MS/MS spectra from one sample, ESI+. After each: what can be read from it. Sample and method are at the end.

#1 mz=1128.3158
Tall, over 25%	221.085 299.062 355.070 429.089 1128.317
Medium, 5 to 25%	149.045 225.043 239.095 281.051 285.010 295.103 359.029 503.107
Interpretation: Unassigned.

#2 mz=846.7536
Tall, over 25%	547.472 [C35H63O4+] 575.503 [C37H67O4+] 846.754 [precursor]
Medium, 5 to 25%	95.086 [C7H11+] 121.101 [C9H13+] 576.507
Interpretation: triacylglycerol; TG 50:3; C53H96O6; [M+NH4]+.

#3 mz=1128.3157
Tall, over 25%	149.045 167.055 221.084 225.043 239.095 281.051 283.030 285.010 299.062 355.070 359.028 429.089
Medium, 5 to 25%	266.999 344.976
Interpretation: No annotation.

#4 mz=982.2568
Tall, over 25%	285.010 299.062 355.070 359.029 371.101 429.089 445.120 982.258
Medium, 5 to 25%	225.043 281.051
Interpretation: Not annotated.

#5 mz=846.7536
Tall, over 25%	547.472 [C35H63O4+] 575.503 [C37H67O4+] 846.754 [precursor]
Medium, 5 to 25%	95.086 [C7H11+] 576.508
Interpretation: Likely formula C53H96O6 ([M+NH4]+, ion C53H100NO6+). Likely class: Glycerolipids.

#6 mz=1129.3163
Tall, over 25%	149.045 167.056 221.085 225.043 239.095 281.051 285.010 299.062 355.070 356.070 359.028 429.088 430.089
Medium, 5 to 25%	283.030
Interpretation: No annotation.

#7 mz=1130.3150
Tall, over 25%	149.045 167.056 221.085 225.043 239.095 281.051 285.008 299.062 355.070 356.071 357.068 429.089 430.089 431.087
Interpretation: Unassigned.

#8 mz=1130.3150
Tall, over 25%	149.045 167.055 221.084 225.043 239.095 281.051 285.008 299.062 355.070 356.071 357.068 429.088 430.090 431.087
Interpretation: No confident match or formula.

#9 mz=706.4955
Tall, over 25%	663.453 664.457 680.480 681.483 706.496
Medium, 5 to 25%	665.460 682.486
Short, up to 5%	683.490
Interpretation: Unknown.

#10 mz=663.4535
Tall, over 25%	327.078 [C18H16O4P+] 383.141 [C22H24O4P+] 495.266 [C30H40O4P+ loss of C12H24] 551.328 [C34H48O4P+ loss of C8H16] 607.391 [C38H56O4P+ loss of C4H8] 663.453 [precursor]
Medium, 5 to 25%	147.117 251.047 439.203 [C26H32O4P+] 608.394
Short, up to 5%	91.054 328.081 384.143 552.330
Interpretation: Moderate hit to Tris(2,4-di-tert-butylphenyl)phosphate, CC(C)(C)c1ccc(OP(=O)(Oc2ccc(C(C)(C)C)cc2C(C)(C)C)Oc2ccc(C(C)(C)C)cc2C(C)(C)C)c(C(C)(C)C)c1; C42H63O4P as [M+H]+. The formula is firmer than the structure. Belongs to Organic phosphoric acids and derivatives. May be an in-source fragment of scan 9.

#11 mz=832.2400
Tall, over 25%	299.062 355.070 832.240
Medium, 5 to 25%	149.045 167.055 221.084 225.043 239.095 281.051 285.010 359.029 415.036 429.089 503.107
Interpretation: No confident match or formula.

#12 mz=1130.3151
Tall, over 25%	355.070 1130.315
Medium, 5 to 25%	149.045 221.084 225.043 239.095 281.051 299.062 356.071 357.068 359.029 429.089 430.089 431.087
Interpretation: Unknown.
